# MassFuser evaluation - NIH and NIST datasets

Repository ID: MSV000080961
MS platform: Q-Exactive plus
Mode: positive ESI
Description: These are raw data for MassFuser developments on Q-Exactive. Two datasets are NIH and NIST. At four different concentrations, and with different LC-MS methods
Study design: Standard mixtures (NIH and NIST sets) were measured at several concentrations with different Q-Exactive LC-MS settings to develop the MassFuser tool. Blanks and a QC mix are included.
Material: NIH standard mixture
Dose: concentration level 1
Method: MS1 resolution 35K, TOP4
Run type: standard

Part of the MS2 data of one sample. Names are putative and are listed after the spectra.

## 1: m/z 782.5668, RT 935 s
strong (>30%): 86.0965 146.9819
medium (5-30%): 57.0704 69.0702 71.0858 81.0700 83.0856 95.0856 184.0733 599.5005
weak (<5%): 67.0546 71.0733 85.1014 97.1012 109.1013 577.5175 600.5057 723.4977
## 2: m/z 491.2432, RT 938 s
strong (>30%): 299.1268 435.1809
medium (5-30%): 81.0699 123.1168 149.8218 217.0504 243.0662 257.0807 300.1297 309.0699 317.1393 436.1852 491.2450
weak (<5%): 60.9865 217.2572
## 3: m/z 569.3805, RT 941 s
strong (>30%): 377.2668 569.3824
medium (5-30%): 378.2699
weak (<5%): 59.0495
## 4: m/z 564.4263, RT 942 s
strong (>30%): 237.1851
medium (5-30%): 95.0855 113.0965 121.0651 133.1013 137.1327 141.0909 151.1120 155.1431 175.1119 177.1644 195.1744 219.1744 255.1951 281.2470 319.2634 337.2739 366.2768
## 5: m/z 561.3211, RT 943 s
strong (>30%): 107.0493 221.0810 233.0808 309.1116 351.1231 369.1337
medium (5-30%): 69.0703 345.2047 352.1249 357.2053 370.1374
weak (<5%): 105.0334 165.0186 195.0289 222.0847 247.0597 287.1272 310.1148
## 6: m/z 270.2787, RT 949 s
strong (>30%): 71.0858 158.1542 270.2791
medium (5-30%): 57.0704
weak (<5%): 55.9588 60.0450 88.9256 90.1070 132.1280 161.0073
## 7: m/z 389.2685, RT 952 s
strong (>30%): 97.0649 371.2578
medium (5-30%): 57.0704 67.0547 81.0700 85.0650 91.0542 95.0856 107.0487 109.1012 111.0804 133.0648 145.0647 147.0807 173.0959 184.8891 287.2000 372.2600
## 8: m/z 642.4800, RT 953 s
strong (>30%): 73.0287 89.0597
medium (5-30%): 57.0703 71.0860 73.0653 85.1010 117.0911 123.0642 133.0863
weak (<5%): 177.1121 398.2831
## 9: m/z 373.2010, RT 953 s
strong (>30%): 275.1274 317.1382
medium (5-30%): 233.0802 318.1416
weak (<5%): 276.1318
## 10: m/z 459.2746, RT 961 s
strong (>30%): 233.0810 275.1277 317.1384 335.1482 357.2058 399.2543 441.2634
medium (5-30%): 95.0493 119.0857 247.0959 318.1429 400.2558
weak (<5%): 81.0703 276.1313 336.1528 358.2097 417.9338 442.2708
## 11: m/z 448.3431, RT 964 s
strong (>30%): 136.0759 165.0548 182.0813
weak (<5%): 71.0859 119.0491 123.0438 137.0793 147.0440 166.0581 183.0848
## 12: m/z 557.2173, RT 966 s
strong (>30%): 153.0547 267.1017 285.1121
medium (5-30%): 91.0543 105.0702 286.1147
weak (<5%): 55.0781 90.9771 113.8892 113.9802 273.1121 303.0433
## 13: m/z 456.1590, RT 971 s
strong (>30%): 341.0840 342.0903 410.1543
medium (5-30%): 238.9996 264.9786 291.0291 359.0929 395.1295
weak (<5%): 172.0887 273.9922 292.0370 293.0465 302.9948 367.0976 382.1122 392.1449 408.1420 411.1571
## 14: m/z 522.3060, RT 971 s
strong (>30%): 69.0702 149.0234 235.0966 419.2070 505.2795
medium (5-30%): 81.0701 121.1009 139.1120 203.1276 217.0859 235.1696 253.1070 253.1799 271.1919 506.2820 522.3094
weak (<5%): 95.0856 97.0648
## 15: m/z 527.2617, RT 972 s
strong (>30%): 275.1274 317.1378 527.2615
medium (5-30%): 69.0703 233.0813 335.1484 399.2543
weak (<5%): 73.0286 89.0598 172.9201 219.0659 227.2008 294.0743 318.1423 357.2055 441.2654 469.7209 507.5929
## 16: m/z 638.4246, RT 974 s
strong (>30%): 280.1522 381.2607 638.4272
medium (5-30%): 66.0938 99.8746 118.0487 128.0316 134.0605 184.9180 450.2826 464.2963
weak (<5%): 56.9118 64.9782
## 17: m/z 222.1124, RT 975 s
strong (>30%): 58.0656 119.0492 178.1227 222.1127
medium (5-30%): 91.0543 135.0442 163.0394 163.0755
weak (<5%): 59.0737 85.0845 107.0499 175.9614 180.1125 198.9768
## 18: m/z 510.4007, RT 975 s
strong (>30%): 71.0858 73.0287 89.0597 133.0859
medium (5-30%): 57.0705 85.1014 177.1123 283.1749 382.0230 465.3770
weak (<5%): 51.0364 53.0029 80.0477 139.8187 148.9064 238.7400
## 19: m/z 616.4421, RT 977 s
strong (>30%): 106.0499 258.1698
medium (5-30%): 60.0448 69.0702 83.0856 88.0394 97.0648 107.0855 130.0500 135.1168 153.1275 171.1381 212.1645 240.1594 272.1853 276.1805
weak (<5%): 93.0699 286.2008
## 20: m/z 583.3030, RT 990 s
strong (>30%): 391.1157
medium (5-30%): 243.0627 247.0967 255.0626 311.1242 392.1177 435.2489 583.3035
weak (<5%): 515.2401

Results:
1 (782.5668): Lipid PC 34:1 (C42H82NO8P, [M+Na]+); chains and positions are not fixed.
Peak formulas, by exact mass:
- 57.0704: C4H9+
- 69.0702: C5H9+
- 71.0858: C5H11+
- 81.0700: C6H9+
- 83.0856: C6H11+
- 86.0965: C5H12N+
- 95.0856: C7H11+
- 97.1012: C7H13+
- 109.1013: C8H13+
- 146.9819: C2H5NaO4P+
- 599.5005: C37H68NaO4+
2 (491.2432): C30H35O6+; most likely C30H34O6 as [M+H]+. No structure assigned.
Peak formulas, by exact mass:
- 81.0699: C6H9+
- 123.1168: C9H15+
- 217.0504: C12H9O4+
- 243.0662: C14H11O4+
- 257.0807: C15H13O4+
- 299.1268: C18H19O4+
- 317.1393: C18H21O5+
- 435.1809: C26H27O6+ loss of C4H8
- 491.2450: precursor
3 (569.3805): Composition C33H54NaO6+; not identified further. Another ion of the same compound would help confirm this.
Peak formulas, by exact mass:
- 377.2668: C21H38NaO4+
- 569.3824: precursor
4 (564.4263): Composition C33H58NO6+; not identified further.
Peak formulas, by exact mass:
- 95.0855: C7H11+
- 113.0965: C7H13O+
- 121.0651: C8H9O+
- 133.1013: C10H13+
- 137.1327: C10H17+
- 141.0909: C8H13O2+
- 151.1120: C10H15O+
- 155.1431: C10H19O+
- 175.1119: C12H15O+
- 177.1644: C13H21+
- 195.1744: C13H23O+
- 219.1744: C15H23O+
- 237.1851: C15H25O2+
- 255.1951: C15H27O3+
- 281.2470: C18H33O2+
- 319.2634: C21H35O2+
- 337.2739: C21H37O3+
- 366.2768: C22H38O4+•
5 (561.3211): C35H45O6+; most likely C35H44O6 as [M+H]+. No structure assigned.
Structure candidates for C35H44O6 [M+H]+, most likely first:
- Brasiliensophyllic acid b, C=C(C)C1CC(CC2(CC=C(C)C)C(=O)C3=C(OC(C)C(C)C3=O)C(C(CC(=O)O)c3ccccc3)=C2O)C1(C)C 0.29
- C=C(C)C(CC=C(C)C)CC1(CC=C(C)C)C(=O)C(C(CC(=O)O)c2ccccc2)=C(O)C2=C1OC(C)C(C)C2=O 0.22
- none of these 0.49
Peak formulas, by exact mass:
- 69.0703: C5H9+
- 107.0493: C7H7O+
- 221.0810: C12H13O4+
- 233.0808: C13H13O4+
- 287.1272: C17H19O4+
- 309.1116: C19H17O4+
- 351.1231: C21H19O5+
- 357.2053: C22H29O4+
- 369.1337: C21H21O6+
6 (270.2787): C17H36NO+; most likely C17H35NO as [M+H]+. No structure assigned.
Structure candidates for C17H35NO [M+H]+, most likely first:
- N,N-bis(2-ethylhexyl)formamide, CCCCC(CC)CN(C=O)CC(CC)CCCC 0.28
- N,N-dioctylformamide, CCCCCCCCN(C=O)CCCCCCCC 0.06
- N-octylnonanamide, CCCCCCCCNC(=O)CCCCCCCC 0.04
- none of these 0.62
Peak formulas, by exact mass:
- 57.0704: C4H9+
- 60.0450: C2H6NO+
- 71.0858: C5H11+
- 158.1542: C9H20NO+
- 270.2791: precursor
7 (389.2685): Composition C24H37O4+; not identified further.
Peak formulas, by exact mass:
- 57.0704: C4H9+
- 67.0547: C5H7+
- 81.0700: C6H9+
- 85.0650: C5H9O+
- 91.0542: C7H7+
- 95.0856: C7H11+
- 97.0649: C6H9O+
- 107.0487: C7H7O+
- 109.1012: C8H13+
- 111.0804: C7H11O+
- 133.0648: C9H9O+
- 145.0647: C10H9O+
- 147.0807: C10H11O+
- 173.0959: C12H13O+
- 287.2000: C19H27O2+
- 371.2578: C24H35O3+ loss of H2O
8 (642.4800): C32H68NO11+; most likely C32H64O11 as [M+NH4]+. No structure assigned.
Structure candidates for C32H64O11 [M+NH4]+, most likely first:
- CCCCCCCCCCCCCOCCOCCOCCOCCOCCOCCOCCOCCOCCOC=O (in silico) 0.15
- CCCCCCCCCCCCCOCCOCCOCCOCCOCCOCCOCCOCCOCCC(=O)O 0.05
- none of these 0.80
Peak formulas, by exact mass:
- 57.0703: C4H9+
- 71.0860: C5H11+
- 73.0287: C3H5O2+
- 73.0653: C4H9O+
- 85.1010: C6H13+
- 89.0597: C4H9O2+
- 117.0911: C6H13O2+
- 133.0863: C6H13O3+
- 177.1121: C8H17O4+
9 (373.2010): C22H29O5+; most likely C22H28O5 as [M+H]+. No structure assigned.
Structure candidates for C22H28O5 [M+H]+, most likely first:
- Mammea B/BA, CCCc1cc(=O)oc2c(C(=O)CC(C)C)c(O)c(CC=C(C)C)c(O)c12 0.20
- Dihydrocostatolide, CCCc1cc(=O)oc2c3c(c4c(c12)OC(C)(C)CC4)OC(C)C(C)C3O 0.09
- Isomammein, CCCc1cc(=O)oc2c(CC=C(C)C)c(O)c(C(=O)CC(C)C)c(O)c12 0.08
- CCCC1CC(=O)Oc2c(CC=C(C)C)c(O)c3c(c21)OC(C)C(C)C3=O 0.04
- none of these 0.59
Peak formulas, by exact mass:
- 233.0802: C13H13O4+
- 275.1274: C16H19O4+ loss of C6H10O
- 317.1382: C18H21O5+ loss of C4H8
10 (459.2746): Composition C27H39O6+; not identified further.
Peak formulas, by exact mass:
- 95.0493: C6H7O+
- 119.0857: C9H11+
- 233.0810: C13H13O4+
- 247.0959: C14H15O4+
- 275.1277: C16H19O4+
- 317.1384: C18H21O5+
- 335.1482: C18H23O6+
- 357.2058: C22H29O4+
- 399.2543: C25H35O4+ loss of C2H4O2
- 441.2634: C27H37O5+ loss of H2O
11 (448.3431): Level 2: C27H45NO4 | [M+H]+ | OC(=O)C(Cc1ccc(O)cc1)NC(=O)CCCCCCCCCCCCCCCCC The spectrum does not place double bonds or branches.
Peak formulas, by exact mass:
- 119.0491: C8H7O+
- 123.0438: C7H7O2+
- 136.0759: C8H10NO+
- 147.0440: C9H7O2+
- 165.0548: C9H9O3+
- 182.0813: C9H12NO3+
12 (557.2173): C33H33O8+; most likely C33H32O8 as [M+H]+. No structure assigned.
Structure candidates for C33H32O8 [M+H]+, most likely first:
- Piperaduncin c, COc1cc(O)c(C(=O)CCc2ccccc2)c(O)c1Cc1c(OC)cc(O)c(C(=O)CCc2ccccc2)c1O 0.46
- none of these 0.54
Peak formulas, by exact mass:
- 91.0543: C7H7+
- 105.0702: C8H9+
- 153.0547: C8H9O3+
- 267.1017: C17H15O3+
- 273.1121: C16H17O4+
- 285.1121: C17H17O4+
13 (456.1590): C23H26N3O5S+ fits the precursor and fragments; [M+H]+ of C23H25N3O5S. Structure not assigned.
Peak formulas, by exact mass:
- 341.0840: C19H17O4S+
- 359.0929: C17H17N3O4S+•
- 395.1295: C21H21N3O3S+•
- 410.1543: C22H24N3O3S+ loss of CH2O2
14 (522.3060): C28H44NO8+; most likely C28H40O8 as [M+NH4]+. No structure assigned.
Structure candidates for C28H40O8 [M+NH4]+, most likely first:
- CC1(C)COC(=O)CCCCCCCCC(=O)OCC(C)(C)COC(=O)c2cccc(c2)C(=O)OC1 0.21
- none of these 0.79
Peak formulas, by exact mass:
- 69.0702: C5H9+
- 81.0701: C6H9+
- 95.0856: C7H11+
- 97.0648: C6H9O+
- 121.1009: C9H13+
- 139.1120: C9H15O+
- 149.0234: C8H5O3+
- 203.1276: C10H19O4+
- 217.0859: C13H13O3+
- 235.0966: C13H15O4+
- 235.1696: C15H23O2+
- 253.1070: C13H17O5+
- 253.1799: C15H25O3+
- 419.2070: C23H31O7+
- 505.2795: C28H41O8+ loss of NH3
- 522.3094: precursor
15 (527.2617): Composition C28H40NaO8+; not identified further. Another ion of the same compound would help confirm this.
Peak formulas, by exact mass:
- 69.0703: C5H9+
- 233.0813: C13H13O4+
- 275.1274: C16H19O4+
- 317.1378: C18H21O5+
- 335.1484: C18H23O6+
- 399.2543: C25H35O4+
- 441.2654: C27H37O5+ loss of CH3NaO3
- 527.2615: precursor
16 (638.4246): C33H61NNaO9+; most likely C33H61NO9 as [M+Na]+. No structure assigned. Another ion of the same compound would help confirm this.
Peak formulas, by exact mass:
- 128.0316: C3H7NNaO3+
- 134.0605: C8H8NO+
- 280.1522: C13H23NNaO4+
- 381.2607: C20H38NaO5+
- 450.2826: C23H41NNaO6+
- 638.4272: precursor
17 (222.1124): Composition C12H16NO3+; not identified further.
Structure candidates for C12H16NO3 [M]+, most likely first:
- C[N+](C)(C)CC(=O)c1ccc(C(=O)O)cc1 (in silico) 0.09
- C[N+](C)(C)C(C(=O)O)C(=O)c1ccccc1 (in silico) 0.07
- none of these 0.84
Peak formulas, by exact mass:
- 58.0656: C3H8N+
- 91.0543: C7H7+
- 107.0499: C7H7O+
- 119.0492: C8H7O+
- 135.0442: C8H7O2+ loss of C4H9NO
- 163.0394: C9H7O3+ loss of C3H9N
- 163.0755: C10H11O2+ loss of C2H5NO
- 178.1227: C11H16NO+ loss of CO2
- 222.1127: precursor
18 (510.4007): C26H56NO8+; most likely C26H52O8 as [M+NH4]+. No structure assigned. Class: Carboxylic acids and derivatives.
Structure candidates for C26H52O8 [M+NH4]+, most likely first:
- CCCCCCCCCCCCCOCCOCCOCCOCCOCCOCCOC=O (in silico) 0.05
- CCCCCCCCCCCCCC(=O)OCCOCCOCCOCCOCCOCCO 0.05
- none of these 0.90
Peak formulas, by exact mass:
- 57.0705: C4H9+
- 71.0858: C5H11+
- 73.0287: C3H5O2+
- 85.1014: C6H13+
- 89.0597: C4H9O2+
- 133.0859: C6H13O3+
- 177.1123: C8H17O4+
- 283.1749: C12H27O7+
- 465.3770: C25H53O7+ loss of CH3NO
19 (616.4421): Composition C33H62NO9+; not identified further.
Peak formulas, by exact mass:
- 60.0448: C2H6NO+
- 69.0702: C5H9+
- 83.0856: C6H11+
- 88.0394: C3H6NO2+
- 93.0699: C7H9+
- 97.0648: C6H9O+
- 106.0499: C3H8NO3+
- 107.0855: C8H11+
- 130.0500: C5H8NO3+
- 135.1168: C10H15+
- 153.1275: C10H17O+
- 171.1381: C10H19O2+
- 212.1645: C12H22NO2+
- 240.1594: C13H22NO3+
- 258.1698: C13H24NO4+
- 272.1853: C14H26NO4+
- 276.1805: C13H26NO5+
- 286.2008: C15H28NO4+
20 (583.3030): C35H44NaO6+; most likely C35H44O6 as [M+Na]+. No structure assigned.
Peak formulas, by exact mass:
- 243.0627: C12H12NaO4+
- 247.0967: C14H15O4+
- 255.0626: C13H12NaO4+
- 311.1242: C17H20NaO4+
- 391.1157: C21H20NaO6+
- 583.3035: precursor
